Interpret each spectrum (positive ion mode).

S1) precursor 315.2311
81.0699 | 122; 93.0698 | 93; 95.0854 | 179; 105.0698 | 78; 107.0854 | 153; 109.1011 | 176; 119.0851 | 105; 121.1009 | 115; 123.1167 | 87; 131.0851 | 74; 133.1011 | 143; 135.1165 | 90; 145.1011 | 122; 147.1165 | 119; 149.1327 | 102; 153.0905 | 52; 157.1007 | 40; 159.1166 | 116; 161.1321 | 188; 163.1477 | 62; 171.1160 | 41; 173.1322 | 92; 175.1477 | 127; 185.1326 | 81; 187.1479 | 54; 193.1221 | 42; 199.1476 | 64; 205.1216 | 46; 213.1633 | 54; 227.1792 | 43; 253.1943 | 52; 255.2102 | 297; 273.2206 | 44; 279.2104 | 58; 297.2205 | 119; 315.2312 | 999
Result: Ion formula C21H31O2+; adduct and structure open. RT = 4.3 min.
Peak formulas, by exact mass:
  81.0699 C6H9+
  93.0698 C7H9+
  95.0854 C7H11+
  105.0698 C8H9+
  107.0854 C8H11+
  109.1011 C8H13+
  119.0851 C9H11+
  121.1009 C9H13+
  123.1167 C9H15+
  131.0851 C10H11+
  133.1011 C10H13+
  135.1165 C10H15+
  145.1011 C11H13+
  147.1165 C11H15+
  149.1327 C11H17+
  153.0905 C9H13O2+
  157.1007 C12H13+
  159.1166 C12H15+
  161.1321 C12H17+
  163.1477 C12H19+
  171.1160 C13H15+
  173.1322 C13H17+
  175.1477 C13H19+
  185.1326 C14H17+
  187.1479 C14H19+
  193.1221 C12H17O2+
  199.1476 C15H19+
  205.1216 C13H17O2+
  213.1633 C16H21+
  227.1792 C17H23+ loss of C4H8O2
  253.1943 C19H25+ loss of C2H6O2
  255.2102 C19H27+ loss of C2H4O2
  273.2206 C19H29O+ loss of C2H2O
  279.2104 C21H27+ loss of 2 H2O
  297.2205 C21H29O+ loss of H2O
  315.2312 C21H31O2+ precursor

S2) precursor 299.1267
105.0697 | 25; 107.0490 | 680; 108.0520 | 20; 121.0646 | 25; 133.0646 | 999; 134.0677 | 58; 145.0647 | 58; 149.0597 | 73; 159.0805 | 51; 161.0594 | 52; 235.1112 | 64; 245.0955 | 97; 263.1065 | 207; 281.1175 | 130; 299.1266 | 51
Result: Level 2: Enterolactone | C18H18O4 | [M+H]+ | O=C1OCC(Cc2cccc(O)c2)C1Cc1cccc(O)c1. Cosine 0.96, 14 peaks. RT = 4.3 min.
Peak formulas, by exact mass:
  105.0697 C8H9+
  107.0490 C7H7O+
  121.0646 C8H9O+
  133.0646 C9H9O+
  145.0647 C10H9O+
  149.0597 C9H9O2+
  159.0805 C11H11O+
  161.0594 C10H9O2+
  235.1112 C17H15O+ loss of CH2O2 + H2O
  245.0955 C18H13O+ loss of 3 H2O
  263.1065 C18H15O2+ loss of 2 H2O
  281.1175 C18H17O3+ loss of H2O
  299.1266 C18H19O4+ precursor

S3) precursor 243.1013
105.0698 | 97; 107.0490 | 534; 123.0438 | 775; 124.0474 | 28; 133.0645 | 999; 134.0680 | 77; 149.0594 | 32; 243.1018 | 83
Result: [M+H]+, C15H14O3, c1cc(C2COc3cc(O)ccc3C2)ccc1O, Equol [level 2]. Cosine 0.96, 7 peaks. RT = 4.2 min.
Peak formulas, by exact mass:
  105.0698 C8H9+
  107.0490 C7H7O+ hydroxybenzyl
  123.0438 C7H7O2+
  133.0645 C9H9O+
  149.0594 C9H9O2+ loss of C6H6O
  243.1018 C15H15O3+ precursor

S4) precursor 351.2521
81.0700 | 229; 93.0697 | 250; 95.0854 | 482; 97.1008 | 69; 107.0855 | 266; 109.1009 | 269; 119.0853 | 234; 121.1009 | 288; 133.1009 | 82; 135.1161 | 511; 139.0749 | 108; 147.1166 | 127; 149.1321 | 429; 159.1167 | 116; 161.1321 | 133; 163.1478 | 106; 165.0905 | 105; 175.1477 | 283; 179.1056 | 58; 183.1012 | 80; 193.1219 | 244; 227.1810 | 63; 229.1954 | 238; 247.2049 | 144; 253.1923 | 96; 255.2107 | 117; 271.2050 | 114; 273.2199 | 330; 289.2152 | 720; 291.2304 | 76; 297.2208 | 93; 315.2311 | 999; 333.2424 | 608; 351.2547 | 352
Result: Ion formula C21H35O4+; adduct and structure open. RT = 4.3 min.
Peak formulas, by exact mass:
  81.0700 C6H9+
  93.0697 C7H9+
  95.0854 C7H11+
  97.1008 C7H13+
  107.0855 C8H11+
  109.1009 C8H13+
  119.0853 C9H11+
  121.1009 C9H13+
  133.1009 C10H13+
  135.1161 C10H15+
  139.0749 C8H11O2+
  147.1166 C11H15+
  149.1321 C11H17+
  159.1167 C12H15+
  161.1321 C12H17+
  163.1478 C12H19+
  165.0905 C10H13O2+
  175.1477 C13H19+
  179.1056 C11H15O2+
  183.1012 C10H15O3+
  193.1219 C12H17O2+
  229.1954 C17H25+
  247.2049 C17H27O+
  255.2107 C19H27+ loss of C2H8O4
  271.2050 C19H27O+ loss of C2H8O3
  273.2199 C19H29O+ loss of C2H6O3
  289.2152 C19H29O2+ loss of C2H6O2
  291.2304 C19H31O2+ loss of C2H4O2
  297.2208 C21H29O+ loss of 3 H2O
  315.2311 C21H31O2+ loss of 2 H2O
  333.2424 C21H33O3+ loss of H2O
  351.2547 C21H35O4+ precursor
Chance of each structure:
  CC12CCC(O)CC1CCC1C2CCC2(C)C1CCC2(O)CC(=O)O as [M+H]+: 0.18
  Beta-Cortol, CC12CCC(O)CC1CCC1C2C(O)CC2(C)C1CCC2(O)C(O)CO as [M+H-H2O]+: 0.05
  something else: 0.77

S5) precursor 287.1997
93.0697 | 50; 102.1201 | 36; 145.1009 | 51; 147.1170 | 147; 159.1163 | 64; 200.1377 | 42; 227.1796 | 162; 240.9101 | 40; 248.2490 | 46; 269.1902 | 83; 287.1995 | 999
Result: Ion formula C19H27O2+; adduct and structure open. RT = 4.2 min.
Peak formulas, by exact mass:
  93.0697 C7H9+
  145.1009 C11H13+
  147.1170 C11H15+
  159.1163 C12H15+
  227.1796 C17H23+ loss of C2H4O2
  269.1902 C19H25O+ loss of H2O
  287.1995 C19H27O2+ precursor
Chance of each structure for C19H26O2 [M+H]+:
  CC12CCC(=O)CC1CCC1C2CCC23CC12CCC3=O: 0.17
  CC12CCC3C(CCC4=CCCCC43C=O)C1CCC2=O: 0.07
  CC12CCC3C(CC=C4CCCC(=O)C43C)C1CCC2=O: 0.06
  something else: 0.70

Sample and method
Species: Rattus
Instrument: Q Exactive
Preparation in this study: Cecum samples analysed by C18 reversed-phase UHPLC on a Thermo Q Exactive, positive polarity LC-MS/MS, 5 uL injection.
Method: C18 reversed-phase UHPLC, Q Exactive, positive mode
Material: cecum
Title: SEED - Rat Cecum
